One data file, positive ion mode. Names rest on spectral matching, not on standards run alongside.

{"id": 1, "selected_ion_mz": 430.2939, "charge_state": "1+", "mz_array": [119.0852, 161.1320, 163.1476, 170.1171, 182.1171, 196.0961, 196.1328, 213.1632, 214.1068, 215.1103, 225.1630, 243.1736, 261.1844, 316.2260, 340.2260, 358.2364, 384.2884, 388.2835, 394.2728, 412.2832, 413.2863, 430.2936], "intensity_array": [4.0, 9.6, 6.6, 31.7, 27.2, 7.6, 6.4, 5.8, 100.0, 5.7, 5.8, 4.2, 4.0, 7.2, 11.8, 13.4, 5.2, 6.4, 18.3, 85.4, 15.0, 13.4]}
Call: [M+H]+ of C26H39NO4; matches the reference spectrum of CCC(C)c1c(O)c(C(=O)C2C3C(C)CC(C)CC3C=CC2C2(C)OC2C)c(O)n1C. Eluted at 10.9 min.
Fragment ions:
- 119.0852 C9H11+
- 161.1320 C12H17+
- 163.1476 C12H19+
- 170.1171 C9H16NO2+
- 182.1171 C10H16NO2+
- 196.0961 C10H14NO3+
- 196.1328 C11H18NO2+
- 213.1632 C16H21+
- 214.1068 C10H16NO4+
- 225.1630 C17H21+
- 243.1736 C17H23O+
- 261.1844 C17H25O2+
- 316.2260 C20H30NO2+
- 340.2260 C22H30NO2+ (C4H10O2 lost)
- 358.2364 C22H32NO3+ (C4H8O lost)
- 384.2884 C25H38NO2+ (CH2O2 lost)
- 388.2835 C24H38NO3+ (C2H2O lost)
- 394.2728 C26H36NO2+ (2 H2O lost)
- 412.2832 C26H38NO3+ (H2O lost)
- 430.2936 C26H40NO4+ (precursor)

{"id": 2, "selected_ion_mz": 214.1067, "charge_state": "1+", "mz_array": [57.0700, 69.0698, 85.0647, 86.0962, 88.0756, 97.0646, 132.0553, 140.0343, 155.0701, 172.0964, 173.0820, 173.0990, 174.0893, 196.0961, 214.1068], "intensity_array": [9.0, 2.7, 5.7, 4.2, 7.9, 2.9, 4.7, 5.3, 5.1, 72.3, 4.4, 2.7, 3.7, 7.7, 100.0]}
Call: Composition C10H16NO4+; not identified further. (p = 1.00). Eluted at 10.9 min.
Fragment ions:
- 57.0700 C4H9+
- 85.0647 C5H9O+
- 86.0962 C5H12N+
- 88.0756 C4H10NO+
- 140.0343 C6H6NO3+ (C4H10O lost)
- 155.0701 C8H11O3+ (C2H5NO lost)
- 172.0964 C8H14NO3+ (C2H2O lost)
- 196.0961 C10H14NO3+ (H2O lost)
- 214.1068 C10H16NO4+ (precursor)

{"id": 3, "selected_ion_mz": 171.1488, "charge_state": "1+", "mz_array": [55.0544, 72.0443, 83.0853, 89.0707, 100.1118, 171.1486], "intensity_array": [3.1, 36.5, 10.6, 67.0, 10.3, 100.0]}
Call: C9H19N2O+; most likely C9H18N2O as [M+H]+. No structure assigned. (p = 0.89). Eluted at 10.9 min.
Chance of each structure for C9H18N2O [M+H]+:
- 3-Cyclohexyl-1,1-dimethylurea, CN(C)C(=O)NC1CCCCC1, p=0.28
- none of these, p=0.72
Fragment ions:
- 55.0544 C4H7+
- 72.0443 C3H6NO+ (C6H13N lost)
- 83.0853 C6H11+ (C3H8N2O lost)
- 89.0707 C3H9N2O+ (C6H10 lost)
- 100.1118 C6H14N+ (C3H5NO lost)
- 171.1486 C9H19N2O+ (precursor)

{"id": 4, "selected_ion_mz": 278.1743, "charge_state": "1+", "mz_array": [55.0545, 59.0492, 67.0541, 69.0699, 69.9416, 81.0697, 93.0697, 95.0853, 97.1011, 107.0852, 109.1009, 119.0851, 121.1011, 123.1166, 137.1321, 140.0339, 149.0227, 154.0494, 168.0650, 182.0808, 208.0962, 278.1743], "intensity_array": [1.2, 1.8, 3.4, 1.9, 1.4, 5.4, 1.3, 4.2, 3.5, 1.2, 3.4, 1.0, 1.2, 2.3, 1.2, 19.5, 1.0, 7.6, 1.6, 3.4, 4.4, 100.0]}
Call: C16H24NO3+; most likely C16H23NO3 as [M+H]+. No structure assigned. (p = 0.90). Eluted at 10.9 min.
Chance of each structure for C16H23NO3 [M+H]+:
- Cordypyridone B, C=CC1(C)CC(C)CC(C)C1c1c(O)ccn(O)c1=O, p=0.33
- CC1CC(C)C2c3c(ccn(O)c3=O)OC(C)C2(C)C1, p=0.16
- C=CCC1CC(C)CC(C)C1c1c(O)ccn(O)c1=O, p=0.12
- Hypocrellutin A, CC1CC(C)C2c3c(ccn(O)c3=O)OC(C)(C1)C2C, p=0.10
- none of these, p=0.29
Fragment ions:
- 55.0545 C4H7+
- 59.0492 C3H7O+
- 67.0541 C5H7+
- 69.0699 C5H9+
- 81.0697 C6H9+
- 93.0697 C7H9+
- 95.0853 C7H11+
- 97.1011 C7H13+
- 107.0852 C8H11+
- 109.1009 C8H13+
- 119.0851 C9H11+
- 137.1321 C10H17+
- 140.0339 C6H6NO3+
- 149.0227 C8H5O3+
- 154.0494 C7H8NO3+
- 168.0650 C8H10NO3+
- 182.0808 C9H12NO3+ (C7H12 lost)
- 208.0962 C11H14NO3+ (C5H10 lost)
- 278.1743 C16H24NO3+ (precursor)

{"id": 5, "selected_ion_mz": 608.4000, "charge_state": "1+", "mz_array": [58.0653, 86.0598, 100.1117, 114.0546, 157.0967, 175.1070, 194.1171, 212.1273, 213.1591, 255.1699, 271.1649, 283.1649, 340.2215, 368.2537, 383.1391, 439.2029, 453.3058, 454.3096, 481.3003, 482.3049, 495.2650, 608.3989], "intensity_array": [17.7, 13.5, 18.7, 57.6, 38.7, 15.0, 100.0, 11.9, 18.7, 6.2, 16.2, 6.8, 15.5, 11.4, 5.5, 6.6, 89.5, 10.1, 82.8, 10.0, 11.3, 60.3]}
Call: C31H54N5O7+; most likely C31H53N5O7 as [M+H]+. No structure assigned. Likely class: Peptidomimetics. (p = 1.00). Eluted at 10.9 min.
Chance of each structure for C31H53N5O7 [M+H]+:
- CCC(C)C1NC(=O)C2CCCN2C(=O)C(C(C)CC)OC(=O)CCNC(=O)C(C)N(C)C(=O)C(C(C)CC)N(C)C1=O, p=0.07
- CCC(C)C1N=C(O)C2CCCN2C(=O)C(CC(C)C)OC(=O)CCN=C(O)C(C)N(C)C(=O)C(C(C)CC)N(C)C1=O, p=0.06
- none of these, p=0.87
Fragment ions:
- 58.0653 C3H8N+
- 86.0598 C4H8NO+
- 100.1117 C6H14N+
- 114.0546 C5H8NO2+
- 157.0967 C7H13N2O2+
- 175.1070 C7H15N2O3+
- 194.1171 C11H16NO2+
- 212.1273 C11H18NO3+
- 213.1591 C11H21N2O2+
- 255.1699 C13H23N2O3+
- 271.1649 C13H23N2O4+
- 283.1649 C14H23N2O4+
- 340.2215 C17H30N3O4+
- 368.2537 C19H34N3O4+
- 453.3058 C23H41N4O5+
- 481.3003 C24H41N4O6+
- 608.3989 C31H54N5O7+ (precursor)

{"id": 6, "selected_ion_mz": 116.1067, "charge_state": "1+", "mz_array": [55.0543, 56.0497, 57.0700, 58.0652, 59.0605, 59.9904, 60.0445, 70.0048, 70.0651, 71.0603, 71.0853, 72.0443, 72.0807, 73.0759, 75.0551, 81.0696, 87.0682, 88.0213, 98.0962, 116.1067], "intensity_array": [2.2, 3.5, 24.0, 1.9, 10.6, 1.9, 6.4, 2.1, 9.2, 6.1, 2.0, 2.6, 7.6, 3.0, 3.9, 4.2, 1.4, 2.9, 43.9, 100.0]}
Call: Composition C6H14NO+; not identified further. (p = 1.00). Eluted at 10.9 min.
Fragment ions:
- 55.0543 C4H7+ (C2H7NO lost)
- 56.0497 C3H6N+ (C3H8O lost)
- 57.0700 C4H9+ (C2H5NO lost)
- 58.0652 C3H8N+ (C3H6O lost)
- 60.0445 C2H6NO+ (C4H8 lost)
- 70.0651 C4H8N+ (C2H6O lost)
- 71.0853 C5H11+ (CH3NO lost)
- 72.0443 C3H6NO+ (C3H8 lost)
- 72.0807 C4H10N+ (C2H4O lost)
- 81.0696 C6H9+ (H2O + NH3 lost)
- 98.0962 C6H12N+ (H2O lost)
- 116.1067 C6H14NO+ (precursor)

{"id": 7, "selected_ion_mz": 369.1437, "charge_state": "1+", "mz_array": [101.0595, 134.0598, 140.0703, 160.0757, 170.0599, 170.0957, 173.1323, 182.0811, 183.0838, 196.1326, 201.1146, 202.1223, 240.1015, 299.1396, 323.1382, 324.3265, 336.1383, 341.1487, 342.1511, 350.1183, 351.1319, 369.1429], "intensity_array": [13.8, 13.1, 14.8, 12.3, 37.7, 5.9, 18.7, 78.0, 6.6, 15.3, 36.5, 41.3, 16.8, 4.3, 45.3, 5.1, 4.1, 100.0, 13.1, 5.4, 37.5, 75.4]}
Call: C20H21N2O5+; most likely C20H20N2O5 as [M+H]+. No structure assigned. (p = 0.95). Eluted at 11.0 min.
Fragment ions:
- 101.0595 C5H9O2+
- 134.0598 C8H8NO+
- 140.0703 C7H10NO2+
- 160.0757 C10H10NO+
- 170.0599 C11H8NO+
- 170.0957 C12H12N+
- 173.1323 C13H17+
- 182.0811 C9H12NO3+
- 201.1146 C13H15NO+•
- 202.1223 C13H16NO+
- 240.1015 C15H14NO2+
- 323.1382 C19H19N2O3+ (CH2O2 lost)
- 341.1487 C19H21N2O4+ (CO lost)
- 351.1319 C20H19N2O4+ (H2O lost)
- 369.1429 C20H21N2O5+ (precursor)

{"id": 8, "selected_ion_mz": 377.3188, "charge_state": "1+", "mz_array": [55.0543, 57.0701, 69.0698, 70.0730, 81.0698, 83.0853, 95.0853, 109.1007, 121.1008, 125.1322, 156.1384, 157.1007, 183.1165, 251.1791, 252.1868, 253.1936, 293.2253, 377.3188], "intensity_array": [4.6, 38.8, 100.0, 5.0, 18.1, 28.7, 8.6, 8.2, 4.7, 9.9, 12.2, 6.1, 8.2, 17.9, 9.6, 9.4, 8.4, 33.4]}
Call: Composition C28H41+; not identified further. Likely class: Steroids and steroid derivatives. (p = 1.00). Eluted at 11.0 min.
Fragment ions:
- 55.0543 C4H7+
- 57.0701 C4H9+
- 69.0698 C5H9+
- 81.0698 C6H9+
- 83.0853 C6H11+
- 95.0853 C7H11+
- 109.1007 C8H13+
- 125.1322 C9H17+
- 157.1007 C12H13+
- 183.1165 C14H15+
- 251.1791 C19H23+
- 253.1936 C19H25+
- 293.2253 C22H29+ (C6H12 lost)
- 377.3188 C28H41+ (precursor)

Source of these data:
Sample origin: Alternaria
Mass spectrometer: Q Exactive
Study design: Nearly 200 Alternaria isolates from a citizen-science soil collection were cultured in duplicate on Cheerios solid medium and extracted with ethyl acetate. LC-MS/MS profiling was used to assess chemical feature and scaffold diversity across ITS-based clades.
Material: fungal culture extract
Time: 3 weeks
Extract: ethyl acetate
Method: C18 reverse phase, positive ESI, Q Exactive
Study: Chemical and Genetic Fungal Diversity
